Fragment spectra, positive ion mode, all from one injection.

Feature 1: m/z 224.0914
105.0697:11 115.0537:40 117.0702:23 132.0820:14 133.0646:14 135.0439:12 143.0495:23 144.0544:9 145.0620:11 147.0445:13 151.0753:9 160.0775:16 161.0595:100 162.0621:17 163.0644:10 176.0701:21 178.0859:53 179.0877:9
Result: C11H14NO4+; most likely C11H13NO4 as [M+H]+. No structure assigned. tR 0.4 min.
Annotated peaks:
- 178.0859 C10H12NO2+ (CH2O2 lost)
- 176.0701 C10H10NO2+ (CH4O2 lost)
- 161.0595 C10H9O2+ (CH5NO2 lost)
- 151.0753 C9H11O2+ (C2H3NO2 lost)
- 147.0445 C9H7O2+ (C2H7NO2 lost)
- 143.0495 C10H7O+ (CH7NO3 lost)
- 135.0439 C8H7O2+ (C3H7NO2 lost)
- 133.0646 C9H9O+ (C2H5NO3 lost)
- 117.0702 C9H9+
- 115.0537 C9H7+
- 105.0697 C8H9+
Chance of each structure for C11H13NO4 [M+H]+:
- 0.33 CC1(C(=O)O)NCCc2cc(O)c(O)cc21
- 0.17 CC1NC(C(=O)O)Cc2cc(O)c(O)cc21
- 0.50 other

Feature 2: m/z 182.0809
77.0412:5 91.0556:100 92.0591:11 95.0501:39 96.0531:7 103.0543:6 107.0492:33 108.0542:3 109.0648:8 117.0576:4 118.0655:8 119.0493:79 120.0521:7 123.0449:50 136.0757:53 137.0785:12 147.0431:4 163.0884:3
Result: [M+H]+, C9H11NO3, NC(Cc1ccc(O)cc1)C(=O)O, Tyrosine [level 2]. Belongs to Organic acids and derivatives / Carboxylic acids and derivatives. tR 0.4 min.
Annotated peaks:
- 136.0757 C8H10NO+ tyrosine immonium
- 123.0449 C7H7O2+ (C2H5NO lost)
- 119.0493 C8H7O+ (CH5NO2 lost)
- 107.0492 C7H7O+ hydroxybenzyl
- 95.0501 C6H7O+ (*c1ccc(O)cc1)

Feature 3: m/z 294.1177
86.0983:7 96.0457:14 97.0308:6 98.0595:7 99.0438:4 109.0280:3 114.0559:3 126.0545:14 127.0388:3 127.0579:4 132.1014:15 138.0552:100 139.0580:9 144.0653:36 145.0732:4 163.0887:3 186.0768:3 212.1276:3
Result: C11H20NO8+; most likely C11H19NO8 as [M+H]+. No structure assigned. tR 0.4 min.
Annotated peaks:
- 144.0653 C6H10NO3+
- 138.0552 C7H8NO2+
- 132.1014 C6H14NO2+
- 126.0545 C6H8NO2+
- 98.0595 C5H8NO+
Chance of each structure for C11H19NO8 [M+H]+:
- 0.49 N-Acetylmuramic Acid, CC(=O)NC1C(O)OC(CO)C(O)C1OC(C)C(=O)O
- 0.51 other

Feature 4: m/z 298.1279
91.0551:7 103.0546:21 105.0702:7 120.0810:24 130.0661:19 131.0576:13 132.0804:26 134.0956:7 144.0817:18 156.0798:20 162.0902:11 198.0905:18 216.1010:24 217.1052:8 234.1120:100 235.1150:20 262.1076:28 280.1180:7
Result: C14H20NO6+; most likely C14H19NO6 as [M+H]+. No structure assigned. Class: Carboxylic acids and derivatives. tR 0.5 min.
Annotated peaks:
- 280.1180 C14H18NO5+ (H2O lost)
- 262.1076 C14H16NO4+ (2 H2O lost)
- 234.1120 C13H16NO3+ (CH2O2 + H2O lost)
- 216.1010 C13H14NO2+ (CH6O4 lost)
- 198.0905 C13H12NO+
- 162.0902 C10H12NO+
- 156.0798 C11H10N+
- 134.0956 C9H12N+
- 132.0804 C9H10N+
- 120.0810 C8H10N+
- 105.0702 C8H9+
- 103.0546 C8H7+
- 91.0551 C7H7+
Chance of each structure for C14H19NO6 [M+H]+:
- 0.28 O=C(O)C(Cc1ccccc1)NCC1(O)OCC(O)C1O
- 0.05 O=CC(NC(Cc1ccccc1)C(=O)O)C(O)C(O)CO (in silico)
- 0.03 O=C(O)C(Cc1ccccc1)N=CC(O)C(O)C(O)CO (in silico)
- 0.64 other

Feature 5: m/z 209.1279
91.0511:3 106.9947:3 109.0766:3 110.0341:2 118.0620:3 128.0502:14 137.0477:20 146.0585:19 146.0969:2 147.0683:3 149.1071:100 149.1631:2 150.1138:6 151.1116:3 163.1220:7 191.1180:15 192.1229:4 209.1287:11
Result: The ion is C11H17N2O2+. tR 0.6 min.
Annotated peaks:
- 209.1287 C11H17N2O2+ (precursor)
- 191.1180 C11H15N2O+ (H2O lost)
- 163.1220 C10H15N2+ (CH2O2 lost)
- 149.1071 C9H13N2+ (C2H4O2 lost)
- 137.0477 C7H7NO2+•
- 128.0502 C9H6N+ (C2H11NO2 lost)

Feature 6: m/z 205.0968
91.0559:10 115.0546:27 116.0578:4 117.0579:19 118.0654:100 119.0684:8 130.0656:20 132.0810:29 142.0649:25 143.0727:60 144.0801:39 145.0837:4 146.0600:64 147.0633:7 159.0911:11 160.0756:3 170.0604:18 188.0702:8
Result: Neutral formula C11H12N2O2 ([M+H]+); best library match Tryptophan, SMILES c12ccccc1[nH]cc2CC(N)C(=O)O. tR 0.8 min.
Annotated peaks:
- 188.0702 C11H10NO2+ (NH3 lost)
- 170.0604 C11H8NO+ (H2O + NH3 lost)
- 159.0911 C10H11N2+ tryptophan immonium
- 146.0600 C9H8NO+ (C2H5NO lost)
- 144.0801 C10H10N+ (CH3NO2 lost)
- 143.0727 C10H9N+•
- 142.0649 C10H8N+ (CH5NO2 lost)
- 132.0810 C9H10N+ (*Cc1c[nH]c2ccccc12)
- 130.0656 C9H8N+ indolylmethyl (quinolinium)
- 118.0654 C8H8N+ (*c1c[nH]c2ccccc12)
- 117.0579 C8H7N+•
- 115.0546 C9H7+ (C2H6N2O2 lost)

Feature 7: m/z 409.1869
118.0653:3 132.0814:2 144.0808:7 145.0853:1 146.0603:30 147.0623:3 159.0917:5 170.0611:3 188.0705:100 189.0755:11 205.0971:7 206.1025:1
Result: The ion is C22H25N4O4+. Class: Indoles and derivatives. tR 0.9 min.
Annotated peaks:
- 205.0971 C11H13N2O2+
- 188.0705 C11H10NO2+
- 159.0917 C10H11N2+
- 146.0603 C9H8NO+
- 144.0808 C10H10N+
Chance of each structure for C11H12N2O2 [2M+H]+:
- 0.30 Tryptophan, NC(Cc1c[nH]c2ccccc12)C(=O)O
- 0.70 other

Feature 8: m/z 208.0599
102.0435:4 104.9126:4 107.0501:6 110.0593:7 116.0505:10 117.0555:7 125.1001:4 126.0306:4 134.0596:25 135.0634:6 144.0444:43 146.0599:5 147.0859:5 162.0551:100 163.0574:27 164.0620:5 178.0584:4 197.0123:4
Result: The ion is C10H10NO4+. This ion alone may not settle the call. tR 1.4 min.
Annotated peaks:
- 162.0551 C9H8NO2+ (CH2O2 lost)
- 146.0599 C9H8NO+ (CH2O3 lost)
- 144.0444 C9H6NO+ (CH2O2 + H2O lost)
- 134.0596 C8H8NO+ (C2H2O3 lost)
- 110.0593 C6H8NO+ (C4H2O3 lost)

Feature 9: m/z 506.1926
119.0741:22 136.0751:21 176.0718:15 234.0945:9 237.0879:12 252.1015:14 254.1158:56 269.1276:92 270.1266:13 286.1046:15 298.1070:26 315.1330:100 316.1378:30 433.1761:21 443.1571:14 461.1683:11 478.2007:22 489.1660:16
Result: C27H28N3O7+; most likely C27H27N3O7 as [M+H]+. No structure assigned. Class: Carboxylic acids and derivatives. tR 2.7 min.
Annotated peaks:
- 489.1660 C27H25N2O7+ (NH3 lost)
- 433.1761 C25H25N2O5+ (C2H3NO2 lost)
- 315.1330 C17H19N2O4+
- 298.1070 C17H16NO4+
- 286.1046 C13H18O7+•
- 270.1266 C20H16N+
- 269.1276 C16H17N2O2+
- 252.1015 C16H14NO2+
- 136.0751 C8H10NO+
Chance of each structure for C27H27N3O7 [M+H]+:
- 0.14 NC1Cc2ccc(O)c(c2)Oc2ccc(cc2)CC(C(=O)O)NC(=O)C(Cc2ccc(O)cc2)NC1=O (in silico)
- 0.03 NC1Cc2ccc(cc2)Oc2cc(ccc2O)CC(C(=O)O)N=C(O)C(Cc2ccc(O)cc2)N=C1O (in silico)
- 0.83 other

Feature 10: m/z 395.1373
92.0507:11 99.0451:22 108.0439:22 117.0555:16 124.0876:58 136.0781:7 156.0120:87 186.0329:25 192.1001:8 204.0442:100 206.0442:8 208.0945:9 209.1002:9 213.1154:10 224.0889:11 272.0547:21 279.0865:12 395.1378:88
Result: C17H23N4O5S+; most likely C17H22N4O5S as [M+H]+. No structure assigned. Class: Benzene and substituted derivatives. tR 2.7 min.
Annotated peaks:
- 395.1378 C17H23N4O5S+ (precursor)
- 279.0865 C15H11N4O2+
- 272.0547 C14H10NO5+
- 206.0442 C10H8NO4+
- 156.0120 C6H6NO2S+
- 136.0781 C5H14NOS+
- 124.0876 C6H10N3+
- 117.0555 C5H9O3+
- 108.0439 C6H6NO+
Chance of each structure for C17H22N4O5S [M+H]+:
- 0.17 Cc1cc(C)nc(NS(=O)(=O)c2ccc(NC3CC(O)C(CO)O3)cc2)n1 (in silico)
- 0.83 other

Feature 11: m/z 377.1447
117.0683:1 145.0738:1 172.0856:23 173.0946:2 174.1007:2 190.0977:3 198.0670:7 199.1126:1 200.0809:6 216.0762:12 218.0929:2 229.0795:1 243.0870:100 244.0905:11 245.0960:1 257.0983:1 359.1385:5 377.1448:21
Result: Level 2: Riboflavin | C17H20N4O6 | [M+H]+ | Cc1cc2nc3c(O)nc(=O)nc-3n(CC(O)C(O)C(O)CO)c2cc1C. tR 2.8 min.
Annotated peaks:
- 377.1448 C17H21N4O6+ (precursor)
- 200.0809 C11H10N3O+

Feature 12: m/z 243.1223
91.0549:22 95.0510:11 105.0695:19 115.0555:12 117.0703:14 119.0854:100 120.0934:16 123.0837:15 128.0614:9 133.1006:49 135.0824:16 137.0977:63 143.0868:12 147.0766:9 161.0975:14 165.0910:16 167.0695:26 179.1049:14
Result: C12H19O5+; most likely C12H18O5 as [M+H]+. No structure assigned. tR 3.0 min.
Annotated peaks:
- 167.0695 C9H11O3+ (C3H8O2 lost)
- 165.0910 C10H13O2+ (C2H6O3 lost)
- 133.1006 C10H13+
- 120.0934 C9H12+•
- 119.0854 C9H11+
- 117.0703 C9H9+
- 105.0695 C8H9+
- 91.0549 C7H7+

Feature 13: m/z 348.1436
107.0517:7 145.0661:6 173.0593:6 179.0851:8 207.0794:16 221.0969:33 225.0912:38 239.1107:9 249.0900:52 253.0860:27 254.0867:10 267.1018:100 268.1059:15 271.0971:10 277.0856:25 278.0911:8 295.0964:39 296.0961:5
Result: C18H22NO6+; most likely C18H18O6 as [M+NH4]+. No structure assigned. tR 3.7 min.
Annotated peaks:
- 295.0964 C18H15O4+ (2 H2O + NH3 lost)
- 277.0856 C18H13O3+ (H9NO3 lost)
- 271.0971 C16H15O4+ (C2H7NO2 lost)
- 267.1018 C17H15O3+ (CH7NO3 lost)
- 253.0860 C16H13O3+ (C2H9NO3 lost)
- 249.0900 C17H13O2+ (CH9NO4 lost)
- 225.0912 C15H13O2+
- 207.0794 C15H11O+
- 179.0851 C14H11+
- 173.0593 C11H9O2+

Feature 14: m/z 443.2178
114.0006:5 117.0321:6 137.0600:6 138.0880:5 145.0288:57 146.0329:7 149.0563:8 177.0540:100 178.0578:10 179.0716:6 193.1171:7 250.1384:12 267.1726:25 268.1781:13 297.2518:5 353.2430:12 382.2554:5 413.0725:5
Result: The ion is C24H31N2O6+. Class: Cinnamic acids and derivatives. tR 3.9 min.
Annotated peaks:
- 268.1781 C14H24N2O3+•
- 177.0540 C10H9O3+
- 149.0563 C4H9N2O4+
- 145.0288 C9H5O2+
- 137.0600 C8H9O2+

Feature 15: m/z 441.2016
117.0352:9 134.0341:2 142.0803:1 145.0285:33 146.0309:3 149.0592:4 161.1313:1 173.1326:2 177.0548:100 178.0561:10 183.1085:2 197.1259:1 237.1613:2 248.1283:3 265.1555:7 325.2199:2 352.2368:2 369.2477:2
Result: [M+H]+ of C24H28N2O6: Diferuloyl putrescine, COc1cc(C=CC(=O)NCCCCNC(=O)C=Cc2ccc(O)c(OC)c2)ccc1O. tR 4.1 min.
Annotated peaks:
- 265.1555 C14H21N2O3+ (*NCCCCNC(=O)C=Cc1ccc(O)c(OC)c1)
- 177.0548 C10H9O3+ feruloyl acylium
- 149.0592 C9H9O2+ (*C=Cc1ccc(O)c(OC)c1)
- 145.0285 C9H5O2+
Chance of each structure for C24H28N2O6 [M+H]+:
- 0.92 Diferuloyl putrescine, COc1cc(C=CC(=O)NCCCCNC(=O)C=Cc2ccc(O)c(OC)c2)ccc1O
- 0.08 other

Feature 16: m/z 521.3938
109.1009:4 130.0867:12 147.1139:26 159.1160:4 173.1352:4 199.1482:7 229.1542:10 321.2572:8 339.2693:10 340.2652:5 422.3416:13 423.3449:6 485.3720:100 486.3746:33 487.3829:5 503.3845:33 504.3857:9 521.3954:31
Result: Lys-DCA, CC(CCC(=O)NC(CCCCN)C(=O)O)C1CCC2C3CCC4CC(O)CCC4(C)C3CC(O)C12C or a close isomer (C30H52N2O5, [M+H]+). tR 4.9 min.
Annotated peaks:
- 521.3954 C30H53N2O5+ (precursor)
- 503.3845 C30H51N2O4+ (H2O lost)
- 485.3720 C30H49N2O3+ (2 H2O lost)
- 422.3416 C29H44NO+ (CH9NO4 lost)
- 229.1542 C11H21N2O3+
- 199.1482 C15H19+
- 159.1160 C12H15+
- 130.0867 C6H12NO2+
- 109.1009 C8H13+
Chance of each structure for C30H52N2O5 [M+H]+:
- 0.14 Lys-DCA, CC(CCC(=O)NC(CCCCN)C(=O)O)C1CCC2C3CCC4CC(O)CCC4(C)C3CC(O)C12C
- 0.03 CC(CCC(=O)NCCCCC(N)C(=O)O)C1CCC2C3CCC4CC(O)CCC4(C)C3CC(O)C12C
- 0.83 other

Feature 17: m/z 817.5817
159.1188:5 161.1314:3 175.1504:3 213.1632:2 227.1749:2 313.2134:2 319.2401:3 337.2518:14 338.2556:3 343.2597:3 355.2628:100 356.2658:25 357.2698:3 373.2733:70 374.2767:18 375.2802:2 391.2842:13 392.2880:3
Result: The ion is C48H81O10+. Class: Steroids and steroid derivatives. tR 5.0 min.
Annotated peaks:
- 391.2842 C24H39O4+
- 373.2733 C24H37O3+
- 355.2628 C24H35O2+
- 337.2518 C24H33O+
Chance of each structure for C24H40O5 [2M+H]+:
- 0.30 cholic acid, CC(CCC(=O)O)C1CCC2C3C(O)CC4CC(O)CCC4(C)C3CC(O)C12C
- 0.70 other

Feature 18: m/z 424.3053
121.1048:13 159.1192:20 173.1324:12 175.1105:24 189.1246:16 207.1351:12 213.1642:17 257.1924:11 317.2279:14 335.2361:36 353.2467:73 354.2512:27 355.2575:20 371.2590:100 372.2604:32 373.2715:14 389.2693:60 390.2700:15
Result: C24H42NO5+; most likely C24H38O5 as [M+NH4]+. No structure assigned. tR 5.2 min.
Annotated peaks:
- 389.2693 C24H37O4+ (H2O + NH3 lost)
- 371.2590 C24H35O3+ (2 H2O + NH3 lost)
- 353.2467 C24H33O2+ (H9NO3 lost)
- 335.2361 C24H31O+ (H11NO4 lost)
- 213.1642 C16H21+
- 173.1324 C13H17+
Chance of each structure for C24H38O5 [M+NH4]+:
- 0.23 3-alpha-7-beta-12-keto, CC(CCC(=O)O)C1CCC2C3C(O)CC4CC(O)CCC4(C)C3CC(=O)C12C
- 0.10 7-Ketodeoxycholic acid, CC(CCC(=O)O)C1CCC2C3C(=O)CC4CC(O)CCC4(C)C3CC(O)C12C
- 0.06 3beta,7alpha,12alpha-Trihydroxychol-5-en-24-oic Acid, CC(CCC(=O)O)C1CCC2C3C(O)C=C4CC(O)CCC4(C)C3CC(O)C12C
- 0.05 3-Dehydrocholic acid, CC(CCC(=O)O)C1CCC2C3C(O)CC4CC(=O)CCC4(C)C3CC(O)C12C
- 0.03 CC(CCC(=O)O)C1CCC2C3OC(=O)CC4CC(O)CCC4(C)C3CCC12C
- 0.53 other

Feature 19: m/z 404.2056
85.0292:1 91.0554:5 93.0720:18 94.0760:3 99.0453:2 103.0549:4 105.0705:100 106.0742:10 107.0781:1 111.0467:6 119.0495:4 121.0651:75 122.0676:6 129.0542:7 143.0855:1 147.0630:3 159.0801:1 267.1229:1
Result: C22H30NO6+; most likely C22H26O6 as [M+NH4]+. No structure assigned. tR 5.3 min.
Annotated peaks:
- 129.0542 C6H9O3+
- 121.0651 C8H9O+
- 105.0705 C8H9+
- 103.0549 C8H7+
Chance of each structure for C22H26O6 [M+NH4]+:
- 0.47 Cc1ccc(C2OC3COC(c4ccc(C)cc4)OC3C(C(O)CO)O2)cc1
- 0.09 Cc1ccc(C2OCC(C(O)C(O)C3COC(c4ccc(C)cc4)O3)O2)cc1
- 0.04 Cc1ccccc1C1OC2COC(c3ccccc3C)OC2C(C(O)CO)O1
- 0.03 Cc1ccc(C2OCC(C3OC(c4ccc(C)cc4)OC3C(O)CO)O2)cc1
- 0.37 other

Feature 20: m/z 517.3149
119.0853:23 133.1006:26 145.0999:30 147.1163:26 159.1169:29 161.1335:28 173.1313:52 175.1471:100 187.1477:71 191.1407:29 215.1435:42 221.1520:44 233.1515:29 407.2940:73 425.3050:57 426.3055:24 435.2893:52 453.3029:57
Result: C30H45O7+; most likely C30H44O7 as [M+H]+. No structure assigned. Class: Prenol lipids. tR 5.3 min.
Annotated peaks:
- 435.2893 C29H39O3+ (CH6O4 lost)
- 425.3050 C28H41O3+ (C2H4O4 lost)
- 407.2940 C28H39O2+
- 215.1435 C15H19O+
- 187.1477 C14H19+
- 175.1471 C13H19+
- 159.1169 C12H15+
- 147.1163 C11H15+
- 133.1006 C10H13+
- 119.0853 C9H11+

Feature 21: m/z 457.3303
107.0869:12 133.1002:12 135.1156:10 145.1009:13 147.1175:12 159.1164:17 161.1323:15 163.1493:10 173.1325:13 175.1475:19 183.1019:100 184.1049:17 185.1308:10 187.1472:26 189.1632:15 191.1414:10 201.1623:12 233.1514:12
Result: The ion is C29H45O4+. tR 5.4 min.
Annotated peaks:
- 189.1632 C14H21+
- 187.1472 C14H19+
- 183.1019 C10H15O3+
- 175.1475 C13H19+
- 173.1325 C13H17+
- 161.1323 C12H17+
- 159.1164 C12H15+
- 147.1175 C11H15+
- 145.1009 C11H13+
- 133.1002 C10H13+
Chance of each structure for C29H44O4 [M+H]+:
- 0.18 30-Norhederagenin, C=C1CCC2(C(=O)O)CCC3(C)C(=CCC4C5(C)CCC(O)C(C)(CO)C5CCC43C)C2C1
- 0.82 other

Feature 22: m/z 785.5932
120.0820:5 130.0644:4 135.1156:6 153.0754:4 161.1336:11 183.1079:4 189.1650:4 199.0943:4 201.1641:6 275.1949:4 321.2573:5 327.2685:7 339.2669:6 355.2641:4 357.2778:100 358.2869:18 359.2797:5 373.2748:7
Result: The ion is C48H81O8+. tR 5.4 min.
Annotated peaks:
- 373.2748 C24H37O3+
- 358.2869 C24H38O2+•
- 357.2778 C24H37O2+
- 339.2669 C24H35O+
- 327.2685 C23H35O+
- 321.2573 C24H33+
- 201.1641 C15H21+
- 153.0754 C5H13O5+

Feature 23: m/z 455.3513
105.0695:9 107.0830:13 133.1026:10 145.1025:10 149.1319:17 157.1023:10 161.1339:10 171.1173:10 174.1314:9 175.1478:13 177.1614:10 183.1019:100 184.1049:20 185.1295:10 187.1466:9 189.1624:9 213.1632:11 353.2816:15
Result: The ion is C30H47O3+. tR 5.4 min.
Annotated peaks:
- 213.1632 C16H21+
- 183.1019 C10H15O3+
- 175.1478 C13H19+
- 171.1173 C13H15+
- 149.1319 C11H17+
- 105.0695 C8H9+
Chance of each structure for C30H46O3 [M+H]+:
- 0.23 Abruslactone A, CC12CC(OC1=O)C1(C)CCC3(C)C(=CCC4C5(C)CCC(O)C(C)(C)C5CCC43C)C1C2
- 0.04 Kuguacin J, C=C(C)C=CCC(C)C1CCC2(C)C3C(O)C=C4C(CCC(O)C4(C)C)C3(C=O)CCC12C
- 0.04 C=C(C=O)C1CCC2(CO)CCC3(C)C(CCC4C5(C)CCC(=O)C(C)(C)C5CCC43C)C12
- 0.69 other

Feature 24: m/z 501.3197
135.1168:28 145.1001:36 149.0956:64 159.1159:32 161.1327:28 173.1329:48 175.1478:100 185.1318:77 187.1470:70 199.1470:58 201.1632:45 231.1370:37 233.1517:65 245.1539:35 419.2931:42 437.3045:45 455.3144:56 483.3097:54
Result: The ion is C30H45O6+. tR 5.6 min.
Annotated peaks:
- 483.3097 C30H43O5+ (H2O lost)
- 455.3144 C29H43O4+ (CH2O2 lost)
- 437.3045 C29H41O3+ (CH2O2 + H2O lost)
- 419.2931 C29H39O2+ (CH6O4 lost)
- 245.1539 C16H21O2+
- 231.1370 C15H19O2+
- 201.1632 C15H21+
- 187.1470 C14H19+
- 185.1318 C14H17+
- 175.1478 C13H19+
- 173.1329 C13H17+
- 161.1327 C12H17+
- 159.1159 C12H15+
- 149.0956 C10H13O+
- 145.1001 C11H13+
- 135.1168 C10H15+

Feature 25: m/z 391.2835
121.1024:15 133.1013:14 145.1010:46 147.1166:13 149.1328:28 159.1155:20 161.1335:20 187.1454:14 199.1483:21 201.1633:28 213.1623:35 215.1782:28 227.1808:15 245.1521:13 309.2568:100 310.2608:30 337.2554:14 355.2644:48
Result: Putatively 12-Ketolithocholic acid (C24H38O4, [M+H]+): CC(CCC(=O)O)C1CCC2C3CCC4CC(O)CCC4(C)C3CC(=O)C12C Stereochemistry is not determined. Class: Lipids and lipid-like molecules / Steroids and steroid derivatives. tR 5.7 min.
Annotated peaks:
- 309.2568 C23H33+ (CH6O4 lost)
- 201.1633 C15H21+
- 199.1483 C15H19+
- 149.1328 C11H17+
- 147.1166 C11H15+
- 145.1010 C11H13+
- 133.1013 C10H13+

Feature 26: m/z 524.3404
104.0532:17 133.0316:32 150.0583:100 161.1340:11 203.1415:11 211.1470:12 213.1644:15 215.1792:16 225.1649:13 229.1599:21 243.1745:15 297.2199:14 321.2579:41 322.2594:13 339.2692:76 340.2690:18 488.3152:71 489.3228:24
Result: Level 2: Met-DCA | C29H49NO5S | [M+H]+ | C(=O)(CCC(C)C1CCC2C3CCC4CC(O)CCC4(C)C3CC(O)C12C)NC(CCSC)C(=O)O. tR 5.9 min.
Annotated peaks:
- 339.2692 C24H35O+
- 243.1745 C17H23O+
- 215.1792 C16H23+
- 213.1644 C16H21+
- 150.0583 C5H12NO2S+ (*NC(CCSC)C(=O)O)
- 133.0316 C5H9O2S+ (*C(CCSC)C(=O)O)
- 104.0532 C4H10NS+

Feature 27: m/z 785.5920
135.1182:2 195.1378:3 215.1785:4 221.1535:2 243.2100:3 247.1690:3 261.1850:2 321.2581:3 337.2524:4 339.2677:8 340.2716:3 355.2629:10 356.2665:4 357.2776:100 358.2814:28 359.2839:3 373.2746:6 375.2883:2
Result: The ion is C48H81O8+. tR 6.0 min.
Annotated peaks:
- 373.2746 C24H37O3+
- 357.2776 C24H37O2+
- 355.2629 C24H35O2+
- 339.2677 C24H35O+
- 337.2524 C24H33O+
Chance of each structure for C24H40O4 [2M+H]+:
- 0.30 Deoxycholic acid, CC(CCC(=O)O)C1CCC2C3CCC4CC(O)CCC4(C)C3CC(O)C12C
- 0.13 ChenoDeoxyCholic acid, CC(CCC(=O)O)C1CCC2C3C(O)CC4CC(O)CCC4(C)C3CCC12C
- 0.05 Hyodeoxycholic acid, CC(CCC(=O)O)C1CCC2C3CC(O)C4CC(O)CCC4(C)C3CCC12C
- 0.04 CC(CCC(=O)O)C1CCC2C3CCC4CC(O)CCC4(C)C3C(O)CC12C
- 0.03 1beta,3alpha-Dihydroxy-5beta-cholan-24-oic Acid, CC(CCC(=O)O)C1CCC2C3CCC4CC(O)CC(O)C4(C)C3CCC12C
- 0.45 other

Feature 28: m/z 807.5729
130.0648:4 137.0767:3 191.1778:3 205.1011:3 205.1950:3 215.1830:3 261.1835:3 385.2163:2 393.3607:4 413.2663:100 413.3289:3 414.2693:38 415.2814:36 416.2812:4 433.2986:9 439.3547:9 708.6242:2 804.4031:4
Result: The ion is C48H80NaO8+. Class: Steroids and steroid derivatives. tR 6.0 min.
Annotated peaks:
- 439.3547 C28H48NaO2+
- 415.2814 C24H40NaO4+
- 413.2663 C24H38NaO4+
Chance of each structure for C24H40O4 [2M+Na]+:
- 0.12 ChenoDeoxyCholic acid, CC(CCC(=O)O)C1CCC2C3C(O)CC4CC(O)CCC4(C)C3CCC12C
- 0.09 Hyodeoxycholic acid, CC(CCC(=O)O)C1CCC2C3CC(O)C4CC(O)CCC4(C)C3CCC12C
- 0.07 CC(CCC(=O)O)C1CCC2C3CCC4CC(O)CCC4(C)C3C(O)CC12C
- 0.03 Isodeoxycholic acid, CC(CCC(=O)O)C1CCC2C3C(O)CC4CCCCC4(C)C3CC(O)C12C
- 0.69 other

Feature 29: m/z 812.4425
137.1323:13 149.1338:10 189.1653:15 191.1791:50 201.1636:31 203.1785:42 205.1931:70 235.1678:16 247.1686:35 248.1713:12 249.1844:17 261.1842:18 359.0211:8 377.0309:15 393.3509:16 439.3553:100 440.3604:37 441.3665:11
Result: C41H66NO15+; most likely C41H62O15 as [M+NH4]+. No structure assigned. Class: Prenol lipids. tR 6.1 min.
Annotated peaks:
- 439.3553 C30H47O2+
- 393.3509 C29H45+
- 261.1842 C17H25O2+
- 249.1844 C16H25O2+
- 247.1686 C16H23O2+
- 203.1785 C15H23+
- 201.1636 C15H21+
- 191.1791 C14H23+
- 137.1323 C10H17+
Chance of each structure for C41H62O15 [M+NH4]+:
- 0.48 Betavulgaroside IV, CC1(C)CCC2(C(=O)O)CCC3(C)C(=CCC4C5(C)CCC(OC6OC(C(=O)O)C(O)C(OC(OCC(=O)O)C(O)C(=O)O)C6O)C(C)(C)C5CCC43C)C2C1
- 0.09 CC1C(OC2OC(C(=O)O)C(O)C(O)C2OC2OC(C(=O)O)C(O)C(O)C2O)CCC2(C)C1CCC1(C)C2CC=C2C3CC(C)(C(=O)O)CCC3(C)CCC21C
- 0.43 other

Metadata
Sample origin: Mus musculus
Mass spectrometer: impact
Sample metadata: extract: methanol-water (1:1); material: caecum tissue; health: healthy; method: C18 RP-UHPLC, Bruker Maxis Impact, positive ESI
Data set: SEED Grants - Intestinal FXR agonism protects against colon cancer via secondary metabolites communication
